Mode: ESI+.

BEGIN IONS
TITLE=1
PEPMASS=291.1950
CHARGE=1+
93.0699 6 C7H9+
95.0492 2
95.0856 7 C7H11+
105.0698 2
107.0704 2
107.0856 2
111.0805 42 C7H11O+
119.0857 3
121.1013 4
123.0805 13 C8H11O+
131.0855 2
133.1013 4
135.0805 4
135.1169 4
145.1013 3
147.0806 2
149.0960 3
151.0755 100 C9H11O2+
157.1012 3
161.0964 4
163.1119 5 C11H15O+
171.1169 3
173.1327 2
175.1121 2
177.0912 3
179.1066 6 C11H15O2+
181.1225 3
189.1275 32 C13H17O+
197.1173 16 C11H17O3+ (C7H10 lost)
207.1382 79 C13H19O2+ (C5H8O lost)
213.1641 2
217.1228 5 C14H17O2+ (C4H10O lost)
235.1323 2
255.1750 2
273.1846 4 C18H25O2+ (H2O lost)
291.1949 44 C18H27O3+ (precursor)
END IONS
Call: Composition C18H27O3+; not identified further. Estimated probability 0.99. tR 8.4 min.

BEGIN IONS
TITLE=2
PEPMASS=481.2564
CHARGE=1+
79.0544 8 C6H7+
81.0701 22 C6H9+
83.0858 5 C6H11+
91.0543 6 C7H7+
93.0701 11 C7H9+
95.0856 24 C7H11+
97.0649 5 C6H9O+
97.1014 5 C7H13+
98.9843 13 H4O4P+
105.0700 5 C8H9+
107.0857 7 C8H11+
109.0649 2
109.1014 13 C8H13+
119.0856 6 C9H11+
121.1015 10 C9H13+
123.1171 7 C9H15+
133.1009 9 C10H13+
135.1172 9 C10H15+
147.1172 5 C11H15+
149.1324 2
155.0105 21 C3H8O5P+
161.1323 4 C12H17+
163.1118 2
173.0215 5 C3H10O6P+
211.0373 4 C6H12O6P+
217.1944 7 C16H25+
235.1330 2
235.2066 7 C16H27O+
309.2420 100 C19H33O3+
445.2349 7 C22H38O7P+ (2 H2O lost)
447.3476 2
END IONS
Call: Lipid LPG 16:2 (C22H41O9P, [M+H]+); chains and positions are not fixed. Estimated probability 0.91. tR 8.1 min.

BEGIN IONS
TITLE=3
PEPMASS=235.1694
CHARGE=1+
81.0701 6 C6H9+
83.0493 4 C5H7O+
91.0543 4 C7H7+
93.0698 4 C7H9+
95.0492 4 C6H7O+
95.0856 5 C7H11+
97.0649 4 C6H9O+
105.0700 6 C8H9+
107.0855 8 C8H11+
109.0648 5 C7H9O+
109.1013 7 C8H13+
119.0857 14 C9H11+
121.1010 4 C9H13+
125.0598 16 C7H9O2+
133.1013 12 C10H13+
135.0804 15 C9H11O+
135.1167 4 C10H15+
137.0601 4 C8H9O2+ (C7H14 lost)
137.0961 7 C9H13O+ (C6H10O lost)
143.0857 6
147.0804 4 C10H11O+ (C5H12O lost)
147.1168 4 C11H15+ (C4H8O2 lost)
149.0962 9 C10H13O+ (C5H10O lost)
151.1123 4 C10H15O+ (C5H8O lost)
157.1013 5 C12H13+ (C3H10O2 lost)
159.1172 5 C12H15+ (C3H8O2 lost)
161.0963 21 C11H13O+ (C4H10O lost)
163.1119 8 C11H15O+ (C4H8O lost)
175.1119 7 C12H15O+ (C3H8O lost)
175.1482 6 C13H19+ (C2H4O2 lost)
179.1068 67 C11H15O2+ (C4H8 lost)
189.1275 5 C13H17O+ (C2H6O lost)
189.1634 4 C14H21+ (CH2O2 lost)
199.1483 4 C15H19+ (2 H2O lost)
217.1590 34 C15H21O+ (H2O lost)
235.1695 100 C15H23O2+ (precursor)
END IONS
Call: Ion C15H23O2+, likely [M+H]+ of C15H22O2; structure open. Estimated probability 0.84. tR 8.1 min.
Possible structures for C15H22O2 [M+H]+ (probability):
  Zerumbone epoxide, CC1=CCCC2(C)OC2CC(C)(C)C=CC1=O, p=5%
  Petasol, C=C(C)C1CC2(C)C(=CC1=O)CCC(O)C2C, p=5%
  something else, p=90%

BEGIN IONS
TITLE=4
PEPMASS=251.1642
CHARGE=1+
81.0701 2 C6H9+
95.0855 3 C7H11+
99.0441 14
105.0700 3 C8H9+
107.0855 3 C8H11+
109.1012 7 C8H13+
119.0855 2 C9H11+
121.1013 3 C9H13+
123.0803 4 C8H11O+
131.0856 3 C10H11+
133.1012 4 C10H13+
137.0961 2 C9H13O+
145.1012 3 C11H13+
147.1169 5 C11H15+
151.1119 5 C10H15O+
163.1120 2
165.1276 12 C11H17O+ (C4H6O2 lost)
173.1326 4 C13H17+ (C2H6O3 lost)
175.1118 6 C12H15O+ (C3H8O2 lost)
191.1066 3 C12H15O2+ (C3H8O lost)
191.1432 4 C13H19O+ (C2H4O2 lost)
193.1224 100 C12H17O2+ (C3H6O lost)
205.1588 2
209.0963 2
215.1436 3 C15H19O+ (2 H2O lost)
233.1539 5 C15H21O2+ (H2O lost)
251.1639 19 C15H23O3+ (precursor)
END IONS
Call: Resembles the [M+H]+ spectrum of Methyl jasmonate (CCC=CCC1C(=O)CCC1CC(=O)OC, m/z 225.1485); the precursor differs by +C2H2. Likely C15H22O3, observed as [M+H]+. Treat the relationship as a lead only. tR 8.2 min.

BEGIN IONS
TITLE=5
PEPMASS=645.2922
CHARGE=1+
108.0808 21 C7H10N+
122.0599 4
122.0964 3
136.0758 9 C8H10NO+
146.0601 7 C9H8NO+
150.0915 28 C9H12NO+
160.0393 8 C9H6NO2+
164.0707 53 C9H10NO2+
172.0392 11 C10H6NO2+
174.0558 3
182.0813 43 C9H12NO3+
190.0498 5 C10H8NO3+
204.0658 100 C11H10NO3+
246.2217 4
264.2328 5 C17H30NO+
281.1279 8 C17H17N2O2+
283.1435 9 C17H19N2O2+
287.1389 7 C16H19N2O3+
299.1382 11
303.1337 3
305.1488 3
309.1227 40
327.1341 18 C18H19N2O4+
341.1501 14 C19H21N2O4+
343.1287 6 C18H19N2O5+
355.1295 3
432.1914 5 C25H26N3O4+
448.2231 3
464.1806 10 C25H26N3O6+
476.1823 4 C26H26N3O6+
478.1990 6
492.2136 6 C27H30N3O6+
496.2070 6 C26H30N3O7+
585.4253 9
613.2654 7 C34H37N4O7+ (CH4O lost)
627.2816 4 C35H39N4O7+ (H2O lost)
END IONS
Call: Ion C35H41N4O8+, likely [M+H]+ of C35H40N4O8; structure open. Estimated probability 0.98. tR 8.0 min.
Possible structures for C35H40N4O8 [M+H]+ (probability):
  CCc1c(Cc2[nH]c3c(c2C)C(=O)C(C(=O)OC)C3c2[nH]c(CC3NC(=O)C(C4CO4)=C3C)c(C)c2CCC(=O)O)[nH]c(C=O)c1C (in silico), p=13%
  C=CC1=C(C)C(Cc2[nH]c(C3c4[nH]c(Cc5[nH]c(C=O)c(C)c5CCO)c(C)c4C(=O)C3C(=O)OC)c(CCC(=O)O)c2C)NC1=O, p=9%
  something else, p=78%

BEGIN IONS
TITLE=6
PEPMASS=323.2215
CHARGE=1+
79.0544 32 C6H7+
81.0701 46 C6H9+
91.0543 42 C7H7+
93.0700 43 C7H9+
95.0854 47 C7H11+
97.0649 18
105.0699 62 C8H9+
107.0854 47 C8H11+
109.0651 26 C7H9O+
109.1013 26 C8H13+
119.0856 52 C9H11+
121.1011 65 C9H13+
123.0807 29 C8H11O+
131.0856 43 C10H11+
133.1012 100 C10H13+
135.1170 42 C10H15+
137.0962 18
143.0859 27 C11H11+
145.1013 55 C11H13+
147.1170 77 C11H15+
149.0964 27 C10H13O+
151.0759 25 C9H11O2+
157.1017 38 C12H13+
159.1171 20 C12H15+
161.0962 22 C11H13O+
161.1332 19 C12H17+
171.1173 42 C13H15+
173.1331 20 C13H17+
175.1122 21 C12H15O+
189.1641 20
213.1644 93 C16H21+
231.1748 91 C16H23O+ (C3H8O3 lost)
245.1534 26 C16H21O2+ (C3H10O2 lost)
305.1745 27
305.2108 30 C19H29O3+ (H2O lost)
323.2206 89 C19H31O4+ (precursor)
END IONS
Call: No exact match. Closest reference: Normethandrone, CC1(O)CCC2C3CCC4=CC(=O)CCC4C3CCC21C ([M+H]+ 289.2162), shifted by +34.0055 (+H2O2). So [M+H]+ of C19H30O4. Most simply two hydroxyls across a double bond, position undetermined. The formula is firmer than the structure. tR 8.5 min.

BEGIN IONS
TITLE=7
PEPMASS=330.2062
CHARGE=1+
81.0701 7 C6H9+
95.0492 77 C6H7O+
105.0700 7 C8H9+
107.0855 10 C8H11+
119.0857 5 C9H11+
134.0966 6 C9H12N+
135.0805 33 C9H11O+
145.0888 14 C10H11N+•
146.0963 8 C10H12N+
158.0968 4 C11H12N+
160.1121 32 C11H14N+
162.0910 8 C10H12NO+
178.1229 11 C11H16NO+
184.1129 5 C13H14N+
186.1289 5 C13H16N+
190.0863 18 C11H12NO2+
198.1277 6 C14H16N+
200.1434 9 C14H18N+
204.1389 6 C13H18NO+
210.1271 9 C15H16N+
212.1079 5 C14H14NO+
214.1226 9 C14H16NO+
226.1227 6 C15H16NO+
228.1386 27 C15H18NO+
230.1547 4 C15H20NO+
246.1488 27 C15H20NO2+ (C5H8O lost)
256.1334 20 C16H18NO2+ (C4H10O lost)
262.1581 6
274.1446 7 C16H20NO3+ (C4H8 lost)
280.1698 8 C19H22NO+ (CH6O2 lost)
294.1837 14
295.1928 7
298.1799 8 C19H24NO2+ (CH4O lost)
312.1953 30 C20H26NO2+ (H2O lost)
313.2022 13
330.2072 100 C20H28NO3+ (precursor)
END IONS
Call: Composition C20H28NO3+; not identified further. Estimated probability 0.99. tR 7.9 min.

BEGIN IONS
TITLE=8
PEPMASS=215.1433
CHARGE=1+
79.0544 2 C6H7+
81.0701 3 C6H9+
91.0543 3 C7H7+
93.0699 3 C7H9+
95.0492 11 C6H7O+
95.0857 2 C7H11+
105.0700 5 C8H9+
107.0856 5 C8H11+
109.0648 4 C7H9O+
117.0699 2 C9H9+ (C6H10O lost)
119.0856 12 C9H11+ (C6H8O lost)
121.0649 2 C8H9O+ (C7H10 lost)
121.1011 2 C9H13+ (C6H6O lost)
131.0856 7 C10H11+ (C5H8O lost)
133.1012 5 C10H13+ (C5H6O lost)
142.0777 2
143.0857 4 C11H11+ (C4H8O lost)
145.1013 21 C11H13+ (C4H6O lost)
155.0856 5 C12H11+ (C3H8O lost)
156.0935 3 C12H12+•
157.1014 11 C12H13+ (C3H6O lost)
158.1091 2
159.0806 17 C11H11O+ (C4H8 lost)
159.1168 4 C12H15+ (C3H4O lost)
167.0856 3 C13H11+ (C2H8O lost)
169.1013 5 C13H13+ (C2H6O lost)
170.1091 2
171.1170 4 C13H15+ (C2H4O lost)
172.1246 4 C13H16+•
173.0962 10 C12H13O+ (C3H6 lost)
173.1326 8 C13H17+ (C2H2O lost)
182.1092 13 C14H14+•
187.1483 9 C14H19+ (CO lost)
197.1326 28 C15H17+ (H2O lost)
200.1197 4 C14H16O+•
215.1434 100 C15H19O+ (precursor)
END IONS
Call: Composition C15H19O+; not identified further. Estimated probability 1.00. tR 8.3 min.

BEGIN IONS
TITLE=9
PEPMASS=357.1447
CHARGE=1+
150.0915 8 C9H12NO+
188.0343 100 C10H6NO3+
206.0450 21 C10H8NO4+
220.0607 4
269.1284 2
297.1230 6 C17H17N2O3+ (C2H4O2 lost)
325.1183 37 C18H17N2O4+ (CH4O lost)
343.1292 3
END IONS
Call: Ion formula probably C19H21N2O5+. Estimated probability 0.85. tR 8.2 min.

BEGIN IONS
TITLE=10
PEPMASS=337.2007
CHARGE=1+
97.0285 28 C5H5O2+
123.0804 3
129.0546 6 C6H9O3+
151.0755 35 C9H11O2+
161.0963 3
175.1118 5 C12H15O+
179.0703 4
189.1275 11 C13H17O+
191.1429 2
207.1381 18 C13H19O2+
217.1227 5 C14H17O2+
235.1330 94 C14H19O3+
249.1120 2
287.1635 3
305.1741 10 C18H25O4+ (CH4O lost)
319.1902 3
337.2008 100 C19H29O5+ (precursor)
END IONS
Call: Ion C19H29O5+, likely [M+H]+ of C19H28O5; structure open. Estimated probability 0.83. tR 7.9 min.

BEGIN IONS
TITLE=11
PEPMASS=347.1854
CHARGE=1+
79.0544 19 C6H7+
81.0701 27 C6H9+
91.0543 18 C7H7+
93.0700 26 C7H9+
95.0856 16 C7H11+
105.0700 24 C8H9+
107.0857 21 C8H11+
109.0649 20 C7H9O+
109.1013 20 C8H13+
119.0856 21 C9H11+
121.0649 17 C8H9O+
131.0854 18 C10H11+
133.1010 16 C10H13+
135.0803 22 C9H11O+
137.0962 26 C9H13O+
143.0859 16 C11H11+
145.1012 17 C11H13+
147.0803 15 C10H11O+
151.0757 28 C9H11O2+
163.0755 26 C10H11O2+
167.0705 25 C9H11O3+
181.0860 14 C10H13O3+
185.1324 21 C14H17+
187.1117 24 C13H15O+
189.0912 19 C12H13O2+
191.0704 21 C11H11O3+
209.0810 100 C11H13O4+
227.1432 44 C16H19O+
229.1226 19 C15H17O2+
245.1537 25 C16H21O2+
247.1325 22 C15H19O3+
265.1429 39 C15H21O4+ (C5H6O lost)
269.1537 35 C18H21O2+ (C2H6O3 lost)
287.1639 26 C18H23O3+ (C2H4O2 lost)
330.1480 22
347.1838 54 C20H27O5+ (precursor)
END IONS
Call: Composition C20H27O5+; not identified further. Estimated probability 0.99. tR 8.2 min.

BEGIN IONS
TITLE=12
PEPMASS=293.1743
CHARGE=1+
83.0493 6 C5H7O+
93.0699 3
95.0492 3
95.0857 3
105.0698 4
107.0856 5 C8H11+
109.0647 2
111.0441 15 C6H7O2+
119.0856 4
121.0650 3
121.1012 8 C9H13+
123.0804 2
131.0857 4 C10H11+
133.1013 2
135.0805 2
145.1013 5 C11H13+
147.1169 3
149.0963 100 C10H13O+
157.1014 7 C12H13+
159.0806 4
173.0964 3
173.1324 4 C13H17+
175.1120 4 C12H15O+
182.1090 4
187.1480 3
197.1326 7 C15H17+ (C2H8O4 lost)
215.1434 24 C15H19O+ (C2H6O3 lost)
233.1538 7 C15H21O2+ (C2H4O2 lost)
293.1730 5 C17H25O4+ (precursor)
END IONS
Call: Composition C17H25O4+; not identified further. Estimated probability 0.99. tR 8.3 min.

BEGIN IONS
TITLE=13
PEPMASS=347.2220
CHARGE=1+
79.0545 49 C6H7+
81.0701 70 C6H9+
91.0543 45 C7H7+
93.0699 63 C7H9+
95.0489 27 C6H7O+
95.0857 43 C7H11+
105.0701 50 C8H9+
107.0857 39 C8H11+
109.0647 29 C7H9O+
109.1014 32 C8H13+
119.0856 51 C9H11+
121.0649 62 C8H9O+
121.1014 28 C9H13+
123.0807 29 C8H11O+
129.0700 31 C10H9+
131.0855 43 C10H11+
133.1012 34 C10H13+
145.1012 39 C11H13+
147.0802 37 C10H11O+
147.1171 29 C11H15+
149.0964 35 C10H13O+
157.1016 33 C12H13+
159.1172 26 C12H15+
161.1323 26 C12H17+
163.0751 40 C10H11O2+
167.0705 32 C9H11O3+
171.1171 26 C13H15+
199.1117 28 C14H15O+
203.1063 83 C13H15O2+
209.0811 100 C11H13O4+
265.1415 38
287.1637 27 C18H23O3+ (C3H8O lost)
297.1848 35 C20H25O2+ (CH6O2 lost)
311.1618 34
329.2118 27 C21H29O3+ (H2O lost)
347.2215 64 C21H31O4+ (precursor)
END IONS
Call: Composition C21H31O4+; not identified further. Estimated probability 1.00. tR 8.3 min.

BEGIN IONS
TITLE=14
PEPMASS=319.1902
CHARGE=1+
79.0545 12 C6H7+
81.0702 13 C6H9+
93.0700 52 C7H9+
95.0491 25 C6H7O+
95.0856 12 C7H11+
107.0857 24 C8H11+
109.0648 21 C7H9O+
109.1013 43 C8H13+
119.0856 19 C9H11+
121.0647 17 C8H9O+
121.1013 46 C9H13+
123.0805 12 C8H11O+
135.0805 19 C9H11O+
137.0599 26 C8H9O2+
137.0961 43 C9H13O+
143.0854 15 C11H11+
145.1012 19 C11H13+
149.0963 19 C10H13O+
151.0755 62 C9H11O2+
157.1014 15 C12H13+
159.1173 15 C12H15+
161.0963 26 C11H13O+
163.1116 12 C11H15O+
171.1172 12 C13H15+
185.0969 12 C13H13O+
185.1326 23 C14H17+
187.1116 32 C13H15O+
199.1481 13 C15H19+
201.1277 21 C14H17O+
209.1326 37 C16H17+
227.1432 60 C16H19O+ (C3H8O3 lost)
229.1219 15 C15H17O2+ (C4H10O2 lost)
245.1537 71 C16H21O2+ (C3H6O2 lost)
269.1537 19 C18H21O2+ (CH6O2 lost)
287.1637 47 C18H23O3+ (CH4O lost)
319.1894 100 C19H27O4+ (precursor)
END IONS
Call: Composition C19H27O4+; not identified further. Estimated probability 0.99. tR 8.3 min.

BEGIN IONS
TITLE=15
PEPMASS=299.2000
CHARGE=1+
81.0701 10 C6H9+
91.0542 8 C7H7+
93.0699 7 C7H9+
95.0492 15 C6H7O+
95.0855 11 C7H11+
105.0699 13 C8H9+
107.0856 21 C8H11+
109.1013 14 C8H13+
119.0855 18 C9H11+
121.1012 12 C9H13+
125.0962 11 C8H13O+
131.0855 24 C10H11+
133.1012 8 C10H13+
139.0754 7 C8H11O2+
145.1013 12 C11H13+
147.0805 6 C10H11O+
149.0962 6 C10H13O+
157.1014 11 C12H13+
159.0807 100 C11H11O+
159.1163 7 C12H15+
161.0962 10 C11H13O+
171.1170 11 C13H15+
173.0962 9 C12H13O+
175.1120 9 C12H15O+
185.0959 6 C13H13O+
189.1276 9 C13H17O+
197.1324 8 C15H17+
199.1118 13 C14H15O+
201.1276 8 C14H17O+ (C6H10O lost)
221.1536 10 C14H21O2+ (C6H6 lost)
225.1278 15 C16H17O+ (C4H10O lost)
241.1589 11 C17H21O+ (C3H6O lost)
243.1381 17 C16H19O2+ (C4H8 lost)
257.1896 7 C18H25O+ (C2H2O lost)
281.1907 24 C20H25O+ (H2O lost)
299.1998 62 C20H27O2+ (precursor)
END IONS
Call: Composition C20H27O2+; not identified further. Estimated probability 1.00. tR 8.0 min.

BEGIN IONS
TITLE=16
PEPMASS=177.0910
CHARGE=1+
81.0701 2
91.0544 5 C7H7+ (C4H6O2 lost)
93.0700 5 C7H9+ (C4H4O2 lost)
95.0492 2
105.0700 4
107.0855 4
117.0698 5 C9H9+ (C2H4O2 lost)
119.0857 2
121.0648 3
121.1013 3
122.0307 3
128.9509 3
131.0857 22 C10H11+ (CH2O2 lost)
135.0804 6 C9H11O+ (C2H2O lost)
135.1168 2
146.9615 4
149.0235 5
149.0964 6 C10H13O+ (CO lost)
159.0807 100 C11H11O+ (H2O lost)
159.1164 6
177.0912 85 C11H13O2+ (precursor)
END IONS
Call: Composition C11H13O2+; not identified further. Estimated probability 1.00. tR 7.9 min.

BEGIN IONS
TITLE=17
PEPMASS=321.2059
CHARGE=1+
79.0545 13 C6H7+
81.0701 24 C6H9+
91.0543 34 C7H7+
93.0700 17 C7H9+
95.0856 22 C7H11+
105.0700 26 C8H9+
107.0857 20 C8H11+
117.0699 30 C9H9+
119.0857 32 C9H11+
121.1013 16 C9H13+
129.0698 18 C10H9+
131.0857 75 C10H11+
133.1013 25 C10H13+
135.0806 22 C9H11O+
141.0698 12 C11H9+
143.0857 30 C11H11+
145.1013 100 C11H13+
147.1169 16 C11H15+
149.0963 26 C10H13O+
155.0856 14 C12H11+
157.1014 14 C12H13+
159.1171 18 C12H15+
163.0755 17 C10H11O2+
169.1015 31 C13H13+
173.1325 11 C13H17+
183.1171 17
185.1326 19 C14H17+
187.1118 14 C13H15O+
187.1482 37 C14H19+
193.0866 11 C11H13O3+
201.1640 35 C15H21+
211.1483 63 C16H19+
229.1590 74 C16H21O+ (C3H8O3 lost)
303.1583 14
303.1953 13 C19H27O3+ (H2O lost)
321.2058 85 C19H29O4+ (precursor)
END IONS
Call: Composition C19H29O4+; not identified further. Estimated probability 1.00. tR 8.1 min.

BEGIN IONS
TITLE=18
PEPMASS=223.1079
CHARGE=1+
93.0699 6 C7H9+
107.0855 5 C8H11+
109.1011 3
121.1012 3
135.0916 11 C8H11N2+ (C3H4O3 lost)
135.1167 5 C10H15+ (CN2O3 lost)
136.0996 4
139.0755 3
153.1023 8 C8H13N2O+ (C3H2O2 lost)
159.0917 5 C10H11N2+ (CH2O2 + H2O lost)
160.0996 8
163.0867 100 C9H11N2O+ (C2H4O2 lost)
163.1111 4
173.0713 3
177.1275 3
178.1101 7
188.0945 26 C11H12N2O+•
191.0827 4
195.1129 12 C10H15N2O2+ (CO lost)
205.0973 94 C11H13N2O2+ (H2O lost)
206.1051 10 C11H14N2O2+•
223.1081 44 C11H15N2O3+ (precursor)
END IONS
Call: Ion C11H15N2O3+, likely [M+H]+ of C11H14N2O3; structure open. Estimated probability 0.92. tR 7.9 min.

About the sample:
Sample origin: Pseudo-nitzschia hasleana
Mass spectrometer: Q-Exactive
Study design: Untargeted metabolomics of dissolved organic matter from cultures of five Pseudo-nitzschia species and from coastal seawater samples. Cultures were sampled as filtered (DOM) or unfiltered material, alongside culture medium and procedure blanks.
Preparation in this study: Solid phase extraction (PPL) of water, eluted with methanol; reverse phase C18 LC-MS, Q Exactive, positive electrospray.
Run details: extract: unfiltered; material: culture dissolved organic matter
Dataset: Pseudonitzschia Metabolomes
